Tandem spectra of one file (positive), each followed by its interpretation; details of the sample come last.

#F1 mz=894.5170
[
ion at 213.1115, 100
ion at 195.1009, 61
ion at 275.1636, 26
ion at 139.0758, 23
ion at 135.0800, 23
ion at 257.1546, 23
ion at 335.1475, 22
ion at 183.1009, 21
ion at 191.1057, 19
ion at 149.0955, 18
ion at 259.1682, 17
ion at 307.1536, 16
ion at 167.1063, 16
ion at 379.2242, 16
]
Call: Ion formula C47H76NO15+; adduct and structure open. RT = 18.1 min.
Fragment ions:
  135.0800 = C9H11O+
  139.0758 = C8H11O2+
  149.0955 = C10H13O+
  167.1063 = C10H15O2+
  183.1009 = C10H15O3+
  191.1057 = C12H15O2+
  195.1009 = C11H15O3+
  213.1115 = C11H17O4+
  259.1682 = C17H23O2+
  275.1636 = C17H23O3+
  307.1536 = C17H23O5+
  335.1475 = C18H23O6+

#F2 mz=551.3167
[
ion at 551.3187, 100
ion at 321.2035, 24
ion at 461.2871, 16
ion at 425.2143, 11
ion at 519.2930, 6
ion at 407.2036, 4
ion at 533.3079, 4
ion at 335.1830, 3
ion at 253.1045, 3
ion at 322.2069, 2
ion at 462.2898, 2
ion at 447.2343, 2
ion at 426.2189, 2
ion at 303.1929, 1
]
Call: Ion C28H48NaO9+, likely [M+Na]+ of C28H48O9; structure open. RT = 17.9 min.
Fragment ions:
  253.1045 = C11H18NaO5+
  303.1929 = C17H28NaO3+
  321.2035 = C17H30NaO4+
  335.1830 = C17H28NaO5+
  407.2036 = C20H32NaO7+
  425.2143 = C20H34NaO8+
  447.2343 = C23H36NaO7+
  461.2871 = C25H42NaO6+ (loss of C3H6O3)
  519.2930 = C27H44NaO8+ (loss of CH4O)
  533.3079 = C28H46NaO8+ (loss of H2O)
  551.3187 = C28H48NaO9+ precursor

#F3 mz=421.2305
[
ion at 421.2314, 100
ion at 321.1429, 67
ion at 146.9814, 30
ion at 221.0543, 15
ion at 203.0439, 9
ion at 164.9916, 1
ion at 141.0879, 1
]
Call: Ion C18H39NaO7P+, likely [M+Na]+ of C18H39O7P; structure open. Likely class: Organic phosphoric acids and derivatives. RT = 18.6 min.
Fragment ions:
  146.9814 = C2H5NaO4P+
  203.0439 = C6H13NaO4P+
  221.0543 = C6H15NaO5P+
  321.1429 = C12H27NaO6P+
  421.2314 = C18H39NaO7P+ precursor
Ranked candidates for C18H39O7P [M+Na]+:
  Tri(butoxyethyl)phosphate, CCCCOCCOP(=O)(OCCOCCCC)OCCOCCCC: 17%
  something else: 83%

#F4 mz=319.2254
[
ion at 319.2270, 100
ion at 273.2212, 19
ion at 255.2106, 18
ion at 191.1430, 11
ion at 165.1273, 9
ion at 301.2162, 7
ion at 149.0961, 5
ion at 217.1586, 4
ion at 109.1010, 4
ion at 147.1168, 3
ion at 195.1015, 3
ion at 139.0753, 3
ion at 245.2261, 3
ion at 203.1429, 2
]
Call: Level 3: related to the [M+H-H2O]+ ion of 7-hydroxy-1,4a-dimethyl-9-oxo-7-propan-2-yl-2,3,4,4b,5,6,10,10a-octahydrophenanthrene-1-carboxylic acid, CC(C)C1(O)C=C2C(=O)CC3C(C)(C(=O)O)CCCC3(C)C2CC1, with +H2 (+2.0157 Da). Ion formula C20H31O3+. Reads as two more hydrogens (a reduced form). The formula is firmer than the structure. RT = 18.2 min.
Fragment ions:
  109.1010 = C8H13+
  139.0753 = C8H11O2+
  147.1168 = C11H15+
  149.0961 = C10H13O+
  165.1273 = C11H17O+
  191.1430 = C13H19O+
  203.1429 = C14H19O+
  217.1586 = C15H21O+
  245.2261 = C18H29+ (loss of C2H2O3)
  255.2106 = C19H27+ (loss of CH2O2 + H2O)
  273.2212 = C19H29O+ (loss of CH2O2)
  301.2162 = C20H29O2+ (loss of H2O)
  319.2270 = C20H31O3+ precursor

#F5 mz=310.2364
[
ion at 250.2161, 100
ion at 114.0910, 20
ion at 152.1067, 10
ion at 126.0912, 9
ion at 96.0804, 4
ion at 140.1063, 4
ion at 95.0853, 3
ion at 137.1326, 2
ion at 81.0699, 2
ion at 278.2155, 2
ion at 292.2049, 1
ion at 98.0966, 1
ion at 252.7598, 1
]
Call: Ion formula C18H32NO3+; adduct and structure open. RT = 18.3 min.
Fragment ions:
  96.0804 = C6H10N+
  114.0910 = C6H12NO+
  126.0912 = C7H12NO+
  152.1067 = C9H14NO+
  250.2161 = C16H28NO+ (loss of C2H4O2)

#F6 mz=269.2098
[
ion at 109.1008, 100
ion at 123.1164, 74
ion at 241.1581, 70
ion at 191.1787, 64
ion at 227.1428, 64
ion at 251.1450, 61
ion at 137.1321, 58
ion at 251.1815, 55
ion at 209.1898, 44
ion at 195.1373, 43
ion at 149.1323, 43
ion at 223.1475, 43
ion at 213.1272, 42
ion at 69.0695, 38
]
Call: Ion formula C16H29O3+; adduct and structure open. RT = 18.7 min.
Fragment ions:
  69.0695 = C5H9+
  109.1008 = C8H13+
  123.1164 = C9H15+
  137.1321 = C10H17+
  149.1323 = C11H17+
  191.1787 = C14H23+ (loss of C2H6O3)
  195.1373 = C12H19O2+ (loss of C4H10O)
  209.1898 = C14H25O+ (loss of C2H4O2)
Ranked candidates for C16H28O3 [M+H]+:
  NP45, CC1(C)CCCC2(C)C1CCC(C)(O)C2CC(=O)O: 14%
  something else: 86%

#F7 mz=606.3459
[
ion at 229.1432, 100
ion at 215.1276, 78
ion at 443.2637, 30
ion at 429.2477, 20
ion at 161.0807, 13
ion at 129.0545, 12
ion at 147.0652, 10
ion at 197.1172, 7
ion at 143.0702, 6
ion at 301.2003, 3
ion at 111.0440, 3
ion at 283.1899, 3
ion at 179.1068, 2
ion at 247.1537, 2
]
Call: Ion C29H52NO12+, likely [M+NH4]+ of C29H48O12; structure open. Likely class: Carboxylic acids and derivatives. RT = 17.9 min.
Fragment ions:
  129.0545 = C6H9O3+
  143.0702 = C7H11O3+
  147.0652 = C6H11O4+
  161.0807 = C7H13O4+
  197.1172 = C11H17O3+
  215.1276 = C11H19O4+
  229.1432 = C12H21O4+
  429.2477 = C22H37O8+
  443.2637 = C23H39O8+

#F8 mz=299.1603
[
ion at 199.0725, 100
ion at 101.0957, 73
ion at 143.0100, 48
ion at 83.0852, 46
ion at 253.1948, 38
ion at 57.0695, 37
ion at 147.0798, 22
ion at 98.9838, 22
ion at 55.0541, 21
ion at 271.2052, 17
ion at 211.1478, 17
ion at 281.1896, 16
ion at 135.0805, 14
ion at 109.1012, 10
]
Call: [M+H]+ of C12H27O6P. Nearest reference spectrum Bis(2-butoxyethyl) hydrogen phosphate, CCCCOCCOP(=O)(O)OCCOCCCC; the fit is partial, so an isomer is as likely. RT = 18.6 min.
Fragment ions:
  55.0541 = C4H7+
  57.0695 = C4H9+
  83.0852 = C6H11+
  98.9838 = H4O4P+
  101.0957 = C6H13O+
  143.0100 = C2H8O5P+
  199.0725 = C6H16O5P+

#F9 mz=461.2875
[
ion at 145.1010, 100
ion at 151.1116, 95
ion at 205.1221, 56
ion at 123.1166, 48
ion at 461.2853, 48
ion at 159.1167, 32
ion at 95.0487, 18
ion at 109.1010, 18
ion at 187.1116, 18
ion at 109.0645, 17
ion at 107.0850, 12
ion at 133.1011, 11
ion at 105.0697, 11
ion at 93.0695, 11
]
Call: Ion formula C27H41O6+; adduct and structure open. RT = 18.1 min.
Fragment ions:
  93.0695 = C7H9+
  95.0487 = C6H7O+
  105.0697 = C8H9+
  107.0850 = C8H11+
  109.0645 = C7H9O+
  109.1010 = C8H13+
  123.1166 = C9H15+
  133.1011 = C10H13+
  145.1010 = C11H13+
  151.1116 = C10H15O+
  159.1167 = C12H15+
  187.1116 = C13H15O+
  205.1221 = C13H17O2+
  461.2853 = C27H41O6+ precursor

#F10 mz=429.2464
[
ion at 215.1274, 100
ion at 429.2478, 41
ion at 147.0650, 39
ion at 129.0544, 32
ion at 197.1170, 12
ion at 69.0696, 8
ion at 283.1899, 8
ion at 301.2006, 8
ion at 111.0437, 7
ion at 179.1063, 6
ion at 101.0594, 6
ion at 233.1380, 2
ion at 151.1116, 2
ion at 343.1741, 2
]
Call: Ion formula C22H37O8+; adduct and structure open. RT = 18.1 min.
Fragment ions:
  69.0696 = C5H9+
  101.0594 = C5H9O2+
  111.0437 = C6H7O2+
  129.0544 = C6H9O3+
  147.0650 = C6H11O4+
  179.1063 = C11H15O2+
  197.1170 = C11H17O3+
  215.1274 = C11H19O4+
  283.1899 = C16H27O4+
  301.2006 = C16H29O5+
  429.2478 = C22H37O8+ precursor

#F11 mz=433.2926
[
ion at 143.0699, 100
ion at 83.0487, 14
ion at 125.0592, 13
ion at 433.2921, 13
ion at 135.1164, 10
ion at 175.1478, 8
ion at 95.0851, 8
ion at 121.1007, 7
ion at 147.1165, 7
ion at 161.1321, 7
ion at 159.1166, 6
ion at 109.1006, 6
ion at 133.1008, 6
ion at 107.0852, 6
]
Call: Ion formula C26H41O5+; adduct and structure open. RT = 18.8 min.
Fragment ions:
  83.0487 = C5H7O+
  95.0851 = C7H11+
  107.0852 = C8H11+
  109.1006 = C8H13+
  121.1007 = C9H13+
  125.0592 = C7H9O2+
  133.1008 = C10H13+
  135.1164 = C10H15+
  143.0699 = C7H11O3+
  147.1165 = C11H15+
  159.1166 = C12H15+
  161.1321 = C12H17+
  175.1478 = C13H19+
  433.2921 = C26H41O5+ precursor

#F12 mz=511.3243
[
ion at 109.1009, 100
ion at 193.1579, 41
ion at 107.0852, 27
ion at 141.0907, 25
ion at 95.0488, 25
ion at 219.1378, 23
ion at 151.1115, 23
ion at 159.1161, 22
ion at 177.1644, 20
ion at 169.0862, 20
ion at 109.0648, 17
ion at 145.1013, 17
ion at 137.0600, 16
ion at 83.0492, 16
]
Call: Ion C28H47O8+, likely [M+H]+ of C28H46O8; structure open. RT = 17.9 min.
Fragment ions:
  83.0492 = C5H7O+
  95.0488 = C6H7O+
  107.0852 = C8H11+
  109.0648 = C7H9O+
  109.1009 = C8H13+
  137.0600 = C8H9O2+
  141.0907 = C8H13O2+
  145.1013 = C11H13+
  151.1115 = C10H15O+
  159.1161 = C12H15+
  169.0862 = C9H13O3+
  177.1644 = C13H21+
  193.1579 = C13H21O+
  219.1378 = C14H19O2+

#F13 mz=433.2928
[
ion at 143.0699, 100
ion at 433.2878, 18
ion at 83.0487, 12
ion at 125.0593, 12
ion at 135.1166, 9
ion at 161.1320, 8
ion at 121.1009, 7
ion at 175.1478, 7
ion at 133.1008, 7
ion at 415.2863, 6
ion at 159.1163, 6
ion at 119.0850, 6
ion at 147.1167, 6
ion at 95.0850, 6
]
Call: Ion formula C26H41O5+; adduct and structure open. RT = 18.4 min.
Fragment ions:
  83.0487 = C5H7O+
  95.0850 = C7H11+
  119.0850 = C9H11+
  121.1009 = C9H13+
  125.0593 = C7H9O2+
  133.1008 = C10H13+
  135.1166 = C10H15+
  143.0699 = C7H11O3+
  147.1167 = C11H15+
  159.1163 = C12H15+
  161.1320 = C12H17+
  175.1478 = C13H19+

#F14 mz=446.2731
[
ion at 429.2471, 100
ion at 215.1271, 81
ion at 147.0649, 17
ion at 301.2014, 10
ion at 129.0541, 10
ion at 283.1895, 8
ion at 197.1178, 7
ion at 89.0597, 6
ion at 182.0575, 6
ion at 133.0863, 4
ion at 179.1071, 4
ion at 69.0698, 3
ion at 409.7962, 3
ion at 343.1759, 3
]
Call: Ion formula C22H40NO8+; adduct and structure open. RT = 18.1 min.
Fragment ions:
  89.0597 = C4H9O2+
  129.0541 = C6H9O3+
  147.0649 = C6H11O4+
  197.1178 = C11H17O3+
  215.1271 = C11H19O4+
  283.1895 = C16H27O4+
  429.2471 = C22H37O8+ (loss of NH3)

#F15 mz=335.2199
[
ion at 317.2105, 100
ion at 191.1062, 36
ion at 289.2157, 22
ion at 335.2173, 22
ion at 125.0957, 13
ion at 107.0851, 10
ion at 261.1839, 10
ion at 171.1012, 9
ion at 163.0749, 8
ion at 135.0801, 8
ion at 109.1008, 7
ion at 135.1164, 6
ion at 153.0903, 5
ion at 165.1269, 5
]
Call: Ion C20H31O4+, likely [M+H]+ of C20H30O4; structure open. RT = 18.6 min.
Fragment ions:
  107.0851 = C8H11+
  109.1008 = C8H13+
  125.0957 = C8H13O+
  135.0801 = C9H11O+
  135.1164 = C10H15+
  153.0903 = C9H13O2+
  163.0749 = C10H11O2+
  165.1269 = C11H17O+
  171.1012 = C9H15O3+
  191.1062 = C12H15O2+
  261.1839 = C17H25O2+ (loss of C3H6O2)
  289.2157 = C19H29O2+ (loss of CH2O2)
  317.2105 = C20H29O3+ (loss of H2O)
  335.2173 = C20H31O4+ precursor

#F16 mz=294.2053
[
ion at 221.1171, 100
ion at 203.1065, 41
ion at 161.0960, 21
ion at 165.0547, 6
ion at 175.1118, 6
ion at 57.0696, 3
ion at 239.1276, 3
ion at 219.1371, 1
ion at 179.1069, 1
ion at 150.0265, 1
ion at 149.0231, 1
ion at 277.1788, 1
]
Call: Ion formula C17H28NO3+; adduct and structure open. Likely class: Benzene and substituted derivatives. RT = 18.3 min.
Fragment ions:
  161.0960 = C11H13O+
  165.0547 = C9H9O3+
  175.1118 = C12H15O+
  221.1171 = C13H17O3+ (loss of C4H11N)

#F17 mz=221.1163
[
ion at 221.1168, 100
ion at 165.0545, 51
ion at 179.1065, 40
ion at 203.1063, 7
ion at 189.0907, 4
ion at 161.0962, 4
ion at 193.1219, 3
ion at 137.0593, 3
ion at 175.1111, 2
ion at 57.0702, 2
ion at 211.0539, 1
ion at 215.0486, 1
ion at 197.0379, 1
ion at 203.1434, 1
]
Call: Ion formula C13H17O3+; adduct and structure open. RT = 18.3 min.
Fragment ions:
  137.0593 = C8H9O2+ (loss of C5H8O)
  161.0962 = C11H13O+ (loss of C2H4O2)
  165.0545 = C9H9O3+ (loss of C4H8)
  175.1111 = C12H15O+ (loss of CH2O2)
  179.1065 = C11H15O2+ (loss of C2H2O)
  189.0907 = C12H13O2+ (loss of CH4O)
  193.1219 = C12H17O2+ (loss of CO)
  203.1063 = C13H15O2+ (loss of H2O)
  221.1168 = C13H17O3+ precursor

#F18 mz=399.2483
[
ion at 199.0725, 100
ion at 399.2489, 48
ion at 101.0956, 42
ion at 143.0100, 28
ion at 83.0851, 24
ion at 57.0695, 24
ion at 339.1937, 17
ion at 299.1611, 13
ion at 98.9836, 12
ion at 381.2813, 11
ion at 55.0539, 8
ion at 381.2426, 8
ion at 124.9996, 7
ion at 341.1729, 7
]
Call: [M+H]+ of C18H39O7P. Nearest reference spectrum Tri(butoxyethyl)phosphate, CCCCOCCOP(=O)(OCCOCCCC)OCCOCCCC; the fit is partial, so an isomer is as likely. (Organic acids and derivatives > Organic phosphoric acids and derivatives). RT = 18.8 min.
Fragment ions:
  57.0695 = C4H9+
  83.0851 = C6H11+
  98.9836 = H4O4P+
  101.0956 = C6H13O+
  124.9996 = C2H6O4P+
  143.0100 = C2H8O5P+
  199.0725 = C6H16O5P+
  299.1611 = C12H28O6P+
  399.2489 = C18H40O7P+ precursor

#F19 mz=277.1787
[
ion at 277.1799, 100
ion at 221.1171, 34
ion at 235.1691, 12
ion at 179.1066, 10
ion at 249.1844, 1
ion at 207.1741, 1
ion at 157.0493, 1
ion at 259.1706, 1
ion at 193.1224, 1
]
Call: Ion formula C17H25O3+; adduct and structure open. RT = 17.9 min.
Fragment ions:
  179.1066 = C11H15O2+ (loss of C6H10O)
  221.1171 = C13H17O3+ (loss of C4H8)
  235.1691 = C15H23O2+ (loss of C2H2O)
  277.1799 = C17H25O3+ precursor

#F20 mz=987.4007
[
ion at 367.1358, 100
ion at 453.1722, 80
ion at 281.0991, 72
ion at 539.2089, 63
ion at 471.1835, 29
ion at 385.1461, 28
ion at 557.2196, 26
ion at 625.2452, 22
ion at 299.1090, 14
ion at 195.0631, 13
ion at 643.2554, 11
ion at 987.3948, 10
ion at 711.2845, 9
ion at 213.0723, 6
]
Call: Ion C44H68NaO23+, likely [M+Na]+ of C44H68O23; structure open. Likely class: Carboxylic acids and derivatives. RT = 17.9 min.
Fragment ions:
  195.0631 = C8H12NaO4+
  213.0723 = C8H14NaO5+
  281.0991 = C12H18NaO6+
  299.1090 = C12H20NaO7+
  367.1358 = C16H24NaO8+
  385.1461 = C16H26NaO9+
  453.1722 = C20H30NaO10+
  471.1835 = C20H32NaO11+
  557.2196 = C24H38NaO13+
  625.2452 = C28H42NaO14+
  643.2554 = C28H44NaO15+
  711.2845 = C34H47O16+
  987.3948 = C44H68NaO23+ precursor
Ranked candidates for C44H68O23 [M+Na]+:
  CC(O)CC(=O)OC(C)CC(=O)OC(C)CC(=O)OC(C)CC(=O)OC(C)CC(=O)OC(C)CC(=O)OC(C)CC(=O)OC(C)CC(=O)OC(C)CC(=O)OC(C)CC(=O)OC(C)CC(=O)O (in silico): 22%
  something else: 78%

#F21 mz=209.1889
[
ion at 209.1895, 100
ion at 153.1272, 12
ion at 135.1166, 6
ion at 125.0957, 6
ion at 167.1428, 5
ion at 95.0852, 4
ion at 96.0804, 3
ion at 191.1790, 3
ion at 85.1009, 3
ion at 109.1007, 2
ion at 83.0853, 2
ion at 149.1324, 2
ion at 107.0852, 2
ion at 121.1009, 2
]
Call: Ion formula C14H25O+; adduct and structure open. RT = 18.4 min.
Fragment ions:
  83.0853 = C6H11+
  85.1009 = C6H13+
  95.0852 = C7H11+
  107.0852 = C8H11+
  109.1007 = C8H13+
  121.1009 = C9H13+ (loss of C5H12O)
  125.0957 = C8H13O+ (loss of C6H12)
  135.1166 = C10H15+ (loss of C4H10O)
  149.1324 = C11H17+ (loss of C3H8O)
  153.1272 = C10H17O+ (loss of C4H8)
  167.1428 = C11H19O+ (loss of C3H6)
  191.1790 = C14H23+ (loss of H2O)
  209.1895 = C14H25O+ precursor

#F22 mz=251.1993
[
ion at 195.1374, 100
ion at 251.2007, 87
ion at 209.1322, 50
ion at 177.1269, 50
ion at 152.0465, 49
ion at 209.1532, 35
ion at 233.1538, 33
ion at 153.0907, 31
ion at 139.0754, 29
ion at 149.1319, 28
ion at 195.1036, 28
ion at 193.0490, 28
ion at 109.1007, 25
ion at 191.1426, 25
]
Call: Ion formula C16H27O2+; adduct and structure open. RT = 18.7 min.
Fragment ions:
  109.1007 = C8H13+
  139.0754 = C8H11O2+
  149.1319 = C11H17+
  153.0907 = C9H13O2+ (loss of C7H14)
  177.1269 = C12H17O+ (loss of C4H10O)
  191.1426 = C13H19O+ (loss of C3H8O)
  195.1374 = C12H19O2+ (loss of C4H8)
  209.1532 = C13H21O2+ (loss of C3H6)
  251.2007 = C16H27O2+ precursor

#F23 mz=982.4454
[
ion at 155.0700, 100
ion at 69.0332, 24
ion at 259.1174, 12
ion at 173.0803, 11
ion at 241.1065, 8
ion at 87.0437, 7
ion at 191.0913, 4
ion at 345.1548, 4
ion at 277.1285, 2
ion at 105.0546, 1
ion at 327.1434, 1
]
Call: Ion C44H72NO23+, likely [M+NH4]+ of C44H68O23; structure open. RT = 17.9 min.
Fragment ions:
  69.0332 = C4H5O+
  87.0437 = C4H7O2+
  155.0700 = C8H11O3+
  173.0803 = C8H13O4+
  241.1065 = C12H17O5+
  259.1174 = C12H19O6+
Ranked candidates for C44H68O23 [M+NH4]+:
  CC(O)CC(=O)OC(C)CC(=O)OC(C)CC(=O)OC(C)CC(=O)OC(C)CC(=O)OC(C)CC(=O)OC(C)CC(=O)OC(C)CC(=O)OC(C)CC(=O)OC(C)CC(=O)OC(C)CC(=O)O (in silico): 19%
  something else: 81%

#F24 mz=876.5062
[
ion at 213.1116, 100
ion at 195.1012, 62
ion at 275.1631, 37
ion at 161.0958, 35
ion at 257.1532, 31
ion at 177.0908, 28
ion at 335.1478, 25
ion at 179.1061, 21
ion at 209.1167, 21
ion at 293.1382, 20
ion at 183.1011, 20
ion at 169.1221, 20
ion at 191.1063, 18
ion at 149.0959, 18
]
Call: C47H70O14, [M+NH4]+: pectenotoxin 2 or an isomer (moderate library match). CC1=CC(C)CC2(C)CCC(O2)C23CCC(C)(CC(O2)C2OC(C)(CC2=O)C(O)C2CCC4(CCCC(O4)C(C)C(=O)OC4CC(C5(O)OCCC(C)C5O)OC4C=C1)O2)O3. Belongs to Phenylpropanoids and polyketides > Macrolides and analogues. RT = 18.5 min.
Fragment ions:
  149.0959 = C10H13O+
  161.0958 = C11H13O+
  169.1221 = C10H17O2+
  177.0908 = C11H13O2+
  179.1061 = C11H15O2+
  183.1011 = C10H15O3+
  191.1063 = C12H15O2+
  195.1012 = C11H15O3+
  209.1167 = C12H17O3+
  213.1116 = C11H17O4+
  257.1532 = C17H21O2+
  275.1631 = C17H23O3+
  293.1382 = C16H21O5+
  335.1478 = C18H23O6+

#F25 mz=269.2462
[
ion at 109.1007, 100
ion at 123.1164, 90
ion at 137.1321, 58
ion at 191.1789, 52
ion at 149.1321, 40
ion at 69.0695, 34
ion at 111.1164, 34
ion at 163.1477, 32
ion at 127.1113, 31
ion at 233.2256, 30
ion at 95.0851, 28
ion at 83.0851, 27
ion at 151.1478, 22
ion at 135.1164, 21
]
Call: Ion C17H33O2+, likely [M+H]+ of C17H32O2; structure open. RT = 18.7 min.
Fragment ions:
  69.0695 = C5H9+
  83.0851 = C6H11+
  95.0851 = C7H11+
  109.1007 = C8H13+
  111.1164 = C8H15+
  123.1164 = C9H15+
  127.1113 = C8H15O+
  135.1164 = C10H15+
  137.1321 = C10H17+
  151.1478 = C11H19+
  191.1789 = C14H23+ (loss of C3H10O2)
  233.2256 = C17H29+ (loss of 2 H2O)
Ranked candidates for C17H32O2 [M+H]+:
  CC(O)CC1C(C)(O)CCC2C(C)(C)CCCC21C: 16%
  something else: 84%

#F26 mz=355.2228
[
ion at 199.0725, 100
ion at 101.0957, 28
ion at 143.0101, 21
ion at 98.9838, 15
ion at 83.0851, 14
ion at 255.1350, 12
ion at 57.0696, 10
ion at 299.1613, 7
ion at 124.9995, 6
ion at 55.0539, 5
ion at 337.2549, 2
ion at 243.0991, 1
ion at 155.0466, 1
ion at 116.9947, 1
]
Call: Ion C16H36O6P+, likely [M+H]+ of C16H35O6P; structure open. Likely class: Organic phosphoric acids and derivatives. RT = 18.3 min.
Fragment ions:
  55.0539 = C4H7+
  57.0696 = C4H9+
  83.0851 = C6H11+
  98.9838 = H4O4P+
  101.0957 = C6H13O+
  124.9995 = C2H6O4P+
  143.0101 = C2H8O5P+
  199.0725 = C6H16O5P+
  255.1350 = C10H24O5P+
  299.1613 = C12H28O6P+ (loss of C4H8)
Ranked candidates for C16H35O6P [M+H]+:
  CCCCOCCOP(=O)(OCCCC)OCCOCCCC (in silico): 22%
  something else: 78%

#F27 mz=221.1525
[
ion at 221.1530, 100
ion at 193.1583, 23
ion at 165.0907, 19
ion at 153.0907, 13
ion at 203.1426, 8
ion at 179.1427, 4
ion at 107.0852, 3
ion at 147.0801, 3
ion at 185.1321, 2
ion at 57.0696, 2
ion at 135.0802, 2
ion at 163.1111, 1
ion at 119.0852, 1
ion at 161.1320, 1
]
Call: Ion formula C14H21O2+; adduct and structure open. RT = 18.6 min.
Fragment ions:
  57.0696 = C4H9+
  107.0852 = C8H11+
  119.0852 = C9H11+
  135.0802 = C9H11O+ (loss of C5H10O)
  147.0801 = C10H11O+ (loss of C4H10O)
  153.0907 = C9H13O2+ (loss of C5H8)
  161.1320 = C12H17+ (loss of C2H4O2)
  163.1111 = C11H15O+ (loss of C3H6O)
  165.0907 = C10H13O2+ (loss of C4H8)
  179.1427 = C12H19O+ (loss of C2H2O)
  185.1321 = C14H17+ (loss of 2 H2O)
  193.1583 = C13H21O+ (loss of CO)
  203.1426 = C14H19O+ (loss of H2O)
  221.1530 = C14H21O2+ precursor

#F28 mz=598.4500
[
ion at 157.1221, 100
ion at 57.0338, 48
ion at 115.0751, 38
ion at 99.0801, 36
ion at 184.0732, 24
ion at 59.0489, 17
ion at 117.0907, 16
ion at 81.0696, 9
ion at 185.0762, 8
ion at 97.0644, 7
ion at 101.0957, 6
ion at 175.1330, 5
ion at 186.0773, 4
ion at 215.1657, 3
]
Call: Ion C30H64NO10+, likely [M+NH4]+ of C30H60O10; structure open. Likely class: Organooxygen compounds. RT = 18.3 min.
Fragment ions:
  57.0338 = C3H5O+
  59.0489 = C3H7O+
  81.0696 = C6H9+
  97.0644 = C6H9O+
  99.0801 = C6H11O+
  101.0957 = C6H13O+
  115.0751 = C6H11O2+
  117.0907 = C6H13O2+
  157.1221 = C9H17O2+
  175.1330 = C9H19O3+
  184.0732 = C9H12O4+•
Ranked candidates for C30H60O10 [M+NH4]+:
  C=CCOCC(C)OCC(C)OCC(C)OCC(C)OCC(C)OCC(C)OCC(C)OCC(C)OCC(C)O (in silico): 18%
  C=CCOC(C)COC(C)COC(C)COC(C)COC(C)COC(C)COC(C)COC(C)COC(C)CO (in silico): 5%
  something else: 77%

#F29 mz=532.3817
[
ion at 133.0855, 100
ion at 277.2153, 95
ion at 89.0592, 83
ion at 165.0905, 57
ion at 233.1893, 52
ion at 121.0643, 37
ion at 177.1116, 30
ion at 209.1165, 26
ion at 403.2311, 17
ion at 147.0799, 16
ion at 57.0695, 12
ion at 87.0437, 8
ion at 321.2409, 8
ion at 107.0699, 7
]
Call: Ion formula C28H54NO8+; adduct and structure open. Likely class: Benzene and substituted derivatives. RT = 18.5 min.
Fragment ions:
  57.0695 = C4H9+
  87.0437 = C4H7O2+
  107.0699 = C4H11O3+
  121.0643 = C8H9O+
  147.0799 = C10H11O+
  165.0905 = C10H13O2+
  209.1165 = C12H17O3+
  233.1893 = C16H25O+
  277.2153 = C18H29O2+
  403.2311 = C20H35O8+

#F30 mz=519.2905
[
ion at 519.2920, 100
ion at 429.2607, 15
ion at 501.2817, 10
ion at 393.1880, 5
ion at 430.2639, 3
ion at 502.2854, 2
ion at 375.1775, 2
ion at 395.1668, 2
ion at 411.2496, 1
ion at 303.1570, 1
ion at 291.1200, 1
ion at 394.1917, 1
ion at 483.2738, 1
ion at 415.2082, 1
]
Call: Ion C27H44NaO8+, likely [M+Na]+ of C27H44O8; structure open. RT = 18.0 min.
Fragment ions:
  291.1200 = C14H20NaO5+
  303.1570 = C16H24NaO4+
  375.1775 = C19H28NaO6+
  393.1880 = C19H30NaO7+
  395.1668 = C18H28NaO8+
  411.2496 = C24H36NaO4+
  429.2607 = C24H38NaO5+ (loss of C3H6O3)
  501.2817 = C27H42NaO7+ (loss of H2O)
  519.2920 = C27H44NaO8+ precursor

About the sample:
Source given for the study: environmental samples
Instrument: LTQ Orbitrap Elite
Extract: solid phase extraction, PPL 200 mg
Material: bulk seawater dissolved organic matter
Data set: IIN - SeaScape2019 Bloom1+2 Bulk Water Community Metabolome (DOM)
Tags: Exometabolome, DOM, non-targeted Metabolomics, Ocean Community Metabolome
